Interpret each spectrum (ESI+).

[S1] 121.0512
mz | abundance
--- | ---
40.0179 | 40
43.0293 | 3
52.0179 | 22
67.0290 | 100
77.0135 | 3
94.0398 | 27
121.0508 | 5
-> Putatively Purine (C5H4N4, [M+H]+): c1ncc2nc[nH]c2n1. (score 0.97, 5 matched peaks). RT 28.5 min.
Fragment ions: 40.0179 C2H2N+ loss of C3H3N3; 52.0179 C3H2N+ loss of C2H3N3; 67.0290 C3H3N2+ loss of C2H2N2; 94.0398 C4H4N3+ loss of HCN; 121.0508 C5H5N4+ precursor

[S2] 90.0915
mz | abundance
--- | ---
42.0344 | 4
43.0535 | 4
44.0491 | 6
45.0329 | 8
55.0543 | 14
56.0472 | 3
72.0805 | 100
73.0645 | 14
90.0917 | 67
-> Ion formula C4H12NO+; adduct and structure open. Class: Organonitrogen compounds. May be an in-source fragment. RT 28.6 min.
Fragment ions: 44.0491 C2H6N+ loss of C2H6O; 45.0329 C2H5O+ loss of C2H7N; 55.0543 C4H7+ loss of H2O + NH3; 72.0805 C4H10N+ loss of H2O; 73.0645 C4H9O+ loss of NH3; 90.0917 C4H12NO+ precursor

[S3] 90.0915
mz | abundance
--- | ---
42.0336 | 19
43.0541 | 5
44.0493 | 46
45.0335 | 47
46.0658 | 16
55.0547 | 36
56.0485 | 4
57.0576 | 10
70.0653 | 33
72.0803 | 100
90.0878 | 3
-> Ion formula C4H12NO+; adduct and structure open. May be an in-source fragment. RT 28.6 min.
Fragment ions: 42.0336 C2H4N+ loss of C2H8O; 43.0541 C3H7+ loss of CH5NO; 44.0493 C2H6N+ loss of C2H6O; 45.0335 C2H5O+ loss of C2H7N; 46.0658 C2H8N+ loss of C2H4O; 55.0547 C4H7+ loss of H2O + NH3; 72.0803 C4H10N+ loss of H2O

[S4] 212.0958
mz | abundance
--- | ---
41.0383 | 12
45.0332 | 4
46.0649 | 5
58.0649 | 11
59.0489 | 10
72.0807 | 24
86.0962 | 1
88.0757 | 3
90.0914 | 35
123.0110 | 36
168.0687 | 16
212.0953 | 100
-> Ion formula C7H18NO4S+; adduct and structure open. RT 28.6 min.
Fragment ions: 41.0383 C3H5+; 45.0332 C2H5O+; 46.0649 C2H8N+; 58.0649 C3H8N+; 59.0489 C3H7O+; 72.0807 C4H10N+; 88.0757 C4H10NO+; 90.0914 C4H12NO+; 123.0110 C3H7O3S+ loss of C4H11NO; 168.0687 C5H14NO3S+ loss of C2H4O; 212.0953 C7H18NO4S+ precursor

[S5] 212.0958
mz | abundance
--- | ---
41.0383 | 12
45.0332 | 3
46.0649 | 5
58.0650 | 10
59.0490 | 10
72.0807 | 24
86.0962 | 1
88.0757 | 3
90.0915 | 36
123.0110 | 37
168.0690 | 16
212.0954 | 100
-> Ion formula C7H18NO4S+; adduct and structure open. RT 28.7 min.
Fragment ions: 41.0383 C3H5+; 45.0332 C2H5O+; 46.0649 C2H8N+; 58.0650 C3H8N+; 59.0490 C3H7O+; 72.0807 C4H10N+; 88.0757 C4H10NO+; 90.0915 C4H12NO+; 123.0110 C3H7O3S+ loss of C4H11NO; 168.0690 C5H14NO3S+ loss of C2H4O; 212.0954 C7H18NO4S+ precursor

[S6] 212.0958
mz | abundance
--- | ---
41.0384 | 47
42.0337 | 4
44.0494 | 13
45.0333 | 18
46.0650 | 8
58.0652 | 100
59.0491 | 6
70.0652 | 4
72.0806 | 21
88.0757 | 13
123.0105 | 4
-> Ion formula C7H18NO4S+; adduct and structure open. RT 28.7 min.
Fragment ions: 41.0384 C3H5+; 44.0494 C2H6N+; 45.0333 C2H5O+; 46.0650 C2H8N+; 58.0652 C3H8N+; 59.0491 C3H7O+; 70.0652 C4H8N+; 72.0806 C4H10N+; 88.0757 C4H10NO+; 123.0105 C3H7O3S+ loss of C4H11NO

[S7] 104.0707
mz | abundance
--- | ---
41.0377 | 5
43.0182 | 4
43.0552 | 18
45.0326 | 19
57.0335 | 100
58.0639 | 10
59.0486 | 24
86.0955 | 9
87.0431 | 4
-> Ion formula C4H10NO2+; adduct and structure open. RT 28.7 min.
Fragment ions: 41.0377 C3H5+ loss of CH5NO2; 43.0182 C2H3O+ loss of C2H7NO; 45.0326 C2H5O+ loss of C2H5NO; 57.0335 C3H5O+ loss of CH5NO; 59.0486 C3H7O+ loss of CH3NO

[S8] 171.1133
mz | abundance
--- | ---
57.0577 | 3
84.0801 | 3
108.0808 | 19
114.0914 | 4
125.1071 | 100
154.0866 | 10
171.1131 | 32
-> Likely formula C8H14N2O2 ([M+H]+, ion C8H15N2O2+). RT 28.8 min.
Fragment ions: 108.0808 C7H10N+ loss of CH5NO2; 125.1071 C7H13N2+ loss of CH2O2; 154.0866 C8H12NO2+ loss of NH3; 171.1131 C8H15N2O2+ precursor

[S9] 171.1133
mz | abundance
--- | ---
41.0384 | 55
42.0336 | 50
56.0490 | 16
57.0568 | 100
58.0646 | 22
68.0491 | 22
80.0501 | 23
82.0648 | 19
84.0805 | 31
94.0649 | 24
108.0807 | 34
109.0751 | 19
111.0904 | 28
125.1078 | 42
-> Likely formula C8H14N2O2 ([M+H]+, ion C8H15N2O2+). RT 28.8 min.
Fragment ions: 41.0384 C3H5+; 42.0336 C2H4N+; 56.0490 C3H6N+; 58.0646 C3H8N+; 68.0491 C4H6N+; 80.0501 C5H6N+ loss of C3H9NO2; 82.0648 C5H8N+ loss of C3H7NO2; 84.0805 C5H10N+ loss of C3H5NO2; 94.0649 C6H8N+ loss of C2H7NO2; 108.0807 C7H10N+ loss of CH5NO2; 109.0751 C6H9N2+ loss of C2H6O2; 125.1078 C7H13N2+ loss of CH2O2

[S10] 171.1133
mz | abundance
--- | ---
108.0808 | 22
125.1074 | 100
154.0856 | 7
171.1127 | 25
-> Likely formula C8H14N2O2 ([M+H]+, ion C8H15N2O2+). RT 28.8 min.
Fragment ions: 108.0808 C7H10N+ loss of CH5NO2; 125.1074 C7H13N2+ loss of CH2O2; 154.0856 C8H12NO2+ loss of NH3; 171.1127 C8H15N2O2+ precursor

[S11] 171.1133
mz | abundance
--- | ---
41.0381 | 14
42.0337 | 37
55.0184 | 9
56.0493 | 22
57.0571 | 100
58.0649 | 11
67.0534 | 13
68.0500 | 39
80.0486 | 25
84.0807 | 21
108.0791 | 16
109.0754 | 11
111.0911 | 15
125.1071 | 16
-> Ion formula C8H15N2O2+; adduct and structure open. RT 28.8 min.
Fragment ions: 41.0381 C3H5+; 42.0337 C2H4N+; 55.0184 C3H3O+; 56.0493 C3H6N+; 58.0649 C3H8N+; 67.0534 C5H7+; 68.0500 C4H6N+; 80.0486 C5H6N+ loss of C3H9NO2; 84.0807 C5H10N+ loss of C3H5NO2; 109.0754 C6H9N2+ loss of C2H6O2; 111.0911 C6H11N2+ loss of C2H4O2; 125.1071 C7H13N2+ loss of CH2O2

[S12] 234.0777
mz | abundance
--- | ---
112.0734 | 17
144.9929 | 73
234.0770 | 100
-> Likely formula C7H17NO4S ([M+Na]+, ion C7H17NNaO4S+). RT 28.9 min.
Fragment ions: 112.0734 C4H11NNaO+; 144.9929 C3H6NaO3S+ loss of C4H11NO; 234.0770 C7H17NNaO4S+ precursor
Possible structures for C7H17NO4S [M+Na]+ (probability): 0.33 C[N+](C)(CCO)CCCS(=O)(=O)[O-]; 0.67 none of these

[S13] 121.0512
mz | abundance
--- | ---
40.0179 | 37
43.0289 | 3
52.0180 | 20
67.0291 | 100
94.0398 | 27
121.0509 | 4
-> Purine, C5H4N4, [M+H]+, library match (level 2). SMILES c1ncc2nc[nH]c2n1. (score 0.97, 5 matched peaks). RT 29.0 min.
Fragment ions: 40.0179 C2H2N+ loss of C3H3N3; 52.0180 C3H2N+ loss of C2H3N3; 67.0291 C3H3N2+ loss of C2H2N2; 94.0398 C4H4N3+ loss of HCN; 121.0509 C5H5N4+ precursor

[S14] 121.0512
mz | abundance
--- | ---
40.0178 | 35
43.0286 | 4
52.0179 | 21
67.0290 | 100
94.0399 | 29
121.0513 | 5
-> Neutral formula C5H4N4 ([M+H]+); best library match Purine, SMILES c1ncc2nc[nH]c2n1. No standard was run, so an isomer is possible. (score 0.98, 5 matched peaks). RT 29.1 min.
Fragment ions: 40.0178 C2H2N+ loss of C3H3N3; 52.0179 C3H2N+ loss of C2H3N3; 67.0290 C3H3N2+ loss of C2H2N2; 94.0399 C4H4N3+ loss of HCN; 121.0513 C5H5N4+ precursor

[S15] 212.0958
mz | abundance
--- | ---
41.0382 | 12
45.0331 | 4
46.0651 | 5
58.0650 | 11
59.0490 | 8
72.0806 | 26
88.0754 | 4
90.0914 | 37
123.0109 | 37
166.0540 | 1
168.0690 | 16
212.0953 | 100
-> Ion formula C7H18NO4S+; adduct and structure open. RT 29.1 min.
Fragment ions: 41.0382 C3H5+; 45.0331 C2H5O+; 46.0651 C2H8N+; 58.0650 C3H8N+; 59.0490 C3H7O+; 72.0806 C4H10N+; 88.0754 C4H10NO+; 90.0914 C4H12NO+; 123.0109 C3H7O3S+ loss of C4H11NO; 168.0690 C5H14NO3S+ loss of C2H4O; 212.0953 C7H18NO4S+ precursor

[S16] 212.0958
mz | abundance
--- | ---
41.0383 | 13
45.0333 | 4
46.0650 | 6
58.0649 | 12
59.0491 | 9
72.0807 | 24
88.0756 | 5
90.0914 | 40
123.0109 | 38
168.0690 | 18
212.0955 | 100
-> Ion formula C7H18NO4S+; adduct and structure open. Class: Organic sulfonic acids and derivatives. RT 29.2 min.
Fragment ions: 41.0383 C3H5+; 45.0333 C2H5O+; 46.0650 C2H8N+; 58.0649 C3H8N+; 59.0491 C3H7O+; 72.0807 C4H10N+; 88.0756 C4H10NO+; 90.0914 C4H12NO+; 123.0109 C3H7O3S+ loss of C4H11NO; 168.0690 C5H14NO3S+ loss of C2H4O; 212.0955 C7H18NO4S+ precursor

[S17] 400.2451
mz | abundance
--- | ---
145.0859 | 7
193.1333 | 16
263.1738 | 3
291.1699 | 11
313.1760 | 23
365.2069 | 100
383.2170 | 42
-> Likely formula C19H30N2O6 ([M+NH4]+, ion C19H34N3O6+). RT 29.2 min.
Fragment ions: 145.0859 C7H13O3+; 193.1333 C11H17N2O+; 291.1699 C16H23N2O3+; 313.1760 C15H25N2O5+ loss of C4H9NO; 365.2069 C19H29N2O5+ loss of H2O + NH3; 383.2170 C19H31N2O6+ loss of NH3

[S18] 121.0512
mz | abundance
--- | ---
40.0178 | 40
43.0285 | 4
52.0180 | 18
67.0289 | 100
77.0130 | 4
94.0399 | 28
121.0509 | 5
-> C5H4N4, seen as [M+H]+. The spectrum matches Purine, c1ncc2nc[nH]c2n1 (MSI level 2). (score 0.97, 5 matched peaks). RT 29.5 min.
Fragment ions: 40.0178 C2H2N+ loss of C3H3N3; 52.0180 C3H2N+ loss of C2H3N3; 67.0289 C3H3N2+ loss of C2H2N2; 94.0399 C4H4N3+ loss of HCN; 121.0509 C5H5N4+ precursor

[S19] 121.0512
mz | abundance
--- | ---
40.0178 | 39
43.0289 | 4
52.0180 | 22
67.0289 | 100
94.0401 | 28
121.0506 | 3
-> C5H4N4, seen as [M+H]+. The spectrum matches Purine, c1ncc2nc[nH]c2n1 (MSI level 2). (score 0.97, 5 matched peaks). RT 29.6 min.
Fragment ions: 40.0178 C2H2N+ loss of C3H3N3; 52.0180 C3H2N+ loss of C2H3N3; 67.0289 C3H3N2+ loss of C2H2N2; 94.0401 C4H4N3+ loss of HCN; 121.0506 C5H5N4+ precursor

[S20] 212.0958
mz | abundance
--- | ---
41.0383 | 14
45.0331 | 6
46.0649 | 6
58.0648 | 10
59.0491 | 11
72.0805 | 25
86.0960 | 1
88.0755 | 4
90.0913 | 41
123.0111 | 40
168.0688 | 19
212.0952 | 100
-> Ion formula C7H18NO4S+; adduct and structure open. Class: Organic sulfonic acids and derivatives. RT 29.6 min.
Fragment ions: 41.0383 C3H5+; 45.0331 C2H5O+; 46.0649 C2H8N+; 58.0648 C3H8N+; 59.0491 C3H7O+; 72.0805 C4H10N+; 88.0755 C4H10NO+; 90.0913 C4H12NO+; 123.0111 C3H7O3S+ loss of C4H11NO; 168.0688 C5H14NO3S+ loss of C2H4O; 212.0952 C7H18NO4S+ precursor

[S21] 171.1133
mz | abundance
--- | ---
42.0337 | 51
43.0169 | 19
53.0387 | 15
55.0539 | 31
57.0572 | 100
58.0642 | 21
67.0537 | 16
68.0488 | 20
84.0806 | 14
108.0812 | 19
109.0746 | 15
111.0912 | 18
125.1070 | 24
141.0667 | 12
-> Likely formula C8H14N2O2 ([M+H]+, ion C8H15N2O2+). RT 29.6 min.
Fragment ions: 42.0337 C2H4N+; 43.0169 C2H3O+; 53.0387 C4H5+; 55.0539 C4H7+; 58.0642 C3H8N+; 67.0537 C5H7+; 68.0488 C4H6N+; 84.0806 C5H10N+ loss of C3H5NO2; 108.0812 C7H10N+ loss of CH5NO2; 111.0912 C6H11N2+ loss of C2H4O2; 125.1070 C7H13N2+ loss of CH2O2

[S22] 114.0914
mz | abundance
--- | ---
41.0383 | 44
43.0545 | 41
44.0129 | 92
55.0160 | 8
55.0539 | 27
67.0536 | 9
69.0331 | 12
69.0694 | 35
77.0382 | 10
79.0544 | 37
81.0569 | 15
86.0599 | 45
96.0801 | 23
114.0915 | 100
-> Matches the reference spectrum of Caprolactam. Formula C6H11NO, ion [M+H]+, structure O=C1CCCCCN1. Ambiguous: Cyclohexanone oxime (ON=C1CCCCC1) fits too. RT 29.7 min.
Fragment ions: 41.0383 C3H5+ loss of C3H7NO; 43.0545 C3H7+ loss of C3H5NO; 44.0129 CH2NO+ loss of C5H10; 55.0539 C4H7+ loss of C2H5NO; 67.0536 C5H7+ loss of CH5NO; 69.0694 C5H9+ loss of CH3NO; 79.0544 C6H7+ loss of H2O + NH3; 96.0801 C6H10N+ loss of H2O; 114.0915 C6H12NO+ precursor

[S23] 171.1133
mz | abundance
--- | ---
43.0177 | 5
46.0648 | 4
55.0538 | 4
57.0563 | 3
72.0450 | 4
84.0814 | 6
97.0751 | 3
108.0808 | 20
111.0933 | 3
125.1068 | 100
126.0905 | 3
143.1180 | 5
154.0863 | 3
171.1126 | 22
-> Likely formula C8H14N2O2 ([M+H]+, ion C8H15N2O2+). RT 29.8 min.
Fragment ions: 43.0177 C2H3O+; 46.0648 C2H8N+; 72.0450 C3H6NO+ loss of C5H9NO; 84.0814 C5H10N+ loss of C3H5NO2; 108.0808 C7H10N+ loss of CH5NO2; 125.1068 C7H13N2+ loss of CH2O2; 143.1180 C7H15N2O+ loss of CO; 171.1126 C8H15N2O2+ precursor

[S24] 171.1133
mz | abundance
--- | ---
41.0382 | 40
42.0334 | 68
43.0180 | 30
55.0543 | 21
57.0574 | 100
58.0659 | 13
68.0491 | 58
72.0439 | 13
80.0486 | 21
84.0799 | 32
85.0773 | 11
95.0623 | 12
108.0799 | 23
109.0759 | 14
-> Ion formula C8H15N2O2+; adduct and structure open. RT 29.8 min.
Fragment ions: 41.0382 C3H5+; 42.0334 C2H4N+; 43.0180 C2H3O+; 55.0543 C4H7+; 58.0659 C3H8N+; 68.0491 C4H6N+; 72.0439 C3H6NO+ loss of C5H9NO; 80.0486 C5H6N+ loss of C3H9NO2; 84.0799 C5H10N+ loss of C3H5NO2; 108.0799 C7H10N+ loss of CH5NO2; 109.0759 C6H9N2+ loss of C2H6O2

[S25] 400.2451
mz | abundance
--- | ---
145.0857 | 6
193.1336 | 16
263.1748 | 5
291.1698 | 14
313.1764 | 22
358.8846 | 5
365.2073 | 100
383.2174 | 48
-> Likely formula C19H30N2O6 ([M+NH4]+, ion C19H34N3O6+). RT 29.8 min.
Fragment ions: 145.0857 C7H13O3+; 193.1336 C11H17N2O+; 263.1748 C15H23N2O2+; 291.1698 C16H23N2O3+; 365.2073 C19H29N2O5+ loss of H2O + NH3; 383.2174 C19H31N2O6+ loss of NH3

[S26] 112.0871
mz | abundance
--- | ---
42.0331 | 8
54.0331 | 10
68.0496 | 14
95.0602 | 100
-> Histamine, C5H9N3, [M+H]+, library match (level 2). SMILES c1(CCN)c[nH]cn1. RT 29.9 min.
Fragment ions: 42.0331 C2H4N+ loss of C3H6N2; 54.0331 C3H4N+ loss of C2H6N2; 68.0496 C4H6N+ loss of CH4N2; 95.0602 C5H7N2+ loss of NH3

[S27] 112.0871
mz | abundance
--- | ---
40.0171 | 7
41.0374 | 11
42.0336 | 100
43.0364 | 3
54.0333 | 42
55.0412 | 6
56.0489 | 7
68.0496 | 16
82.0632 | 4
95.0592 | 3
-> Likely formula C5H9N3 ([M+H]+, ion C5H10N3+). RT 29.9 min.
Fragment ions: 40.0171 C2H2N+ loss of C3H8N2; 42.0336 C2H4N+ loss of C3H6N2; 54.0333 C3H4N+ loss of C2H6N2; 56.0489 C3H6N+ loss of C2H4N2; 68.0496 C4H6N+ loss of CH4N2

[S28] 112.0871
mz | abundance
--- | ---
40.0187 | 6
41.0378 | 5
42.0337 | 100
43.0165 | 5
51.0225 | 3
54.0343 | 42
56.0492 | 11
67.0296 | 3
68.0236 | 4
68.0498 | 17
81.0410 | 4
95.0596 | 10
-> Likely formula C5H9N3 ([M+H]+, ion C5H10N3+). RT 30.0 min.
Fragment ions: 40.0187 C2H2N+ loss of C3H8N2; 41.0378 C3H5+ loss of C2H5N3; 42.0337 C2H4N+ loss of C3H6N2; 54.0343 C3H4N+ loss of C2H6N2; 56.0492 C3H6N+ loss of C2H4N2; 68.0498 C4H6N+ loss of CH4N2; 95.0596 C5H7N2+ loss of NH3

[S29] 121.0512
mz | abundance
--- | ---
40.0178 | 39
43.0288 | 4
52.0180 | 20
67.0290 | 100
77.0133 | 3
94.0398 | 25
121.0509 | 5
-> Putatively Purine (C5H4N4, [M+H]+): c1ncc2nc[nH]c2n1. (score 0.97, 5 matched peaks). RT 30.0 min.
Fragment ions: 40.0178 C2H2N+ loss of C3H3N3; 52.0180 C3H2N+ loss of C2H3N3; 67.0290 C3H3N2+ loss of C2H2N2; 94.0398 C4H4N3+ loss of HCN; 121.0509 C5H5N4+ precursor

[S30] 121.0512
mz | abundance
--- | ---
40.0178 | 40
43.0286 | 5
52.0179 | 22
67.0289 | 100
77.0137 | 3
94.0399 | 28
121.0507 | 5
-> Putatively Purine (C5H4N4, [M+H]+): c1ncc2nc[nH]c2n1. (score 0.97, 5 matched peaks). RT 30.1 min.
Fragment ions: 40.0178 C2H2N+ loss of C3H3N3; 52.0179 C3H2N+ loss of C2H3N3; 67.0289 C3H3N2+ loss of C2H2N2; 94.0399 C4H4N3+ loss of HCN; 121.0507 C5H5N4+ precursor

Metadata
Sample origin: Mus musculus
Mass spectrometer: Agilent 6545 series quadrupole
Material: feces
Mouse group: A
Time: day 5
Strain: C57BL/6
Dataset: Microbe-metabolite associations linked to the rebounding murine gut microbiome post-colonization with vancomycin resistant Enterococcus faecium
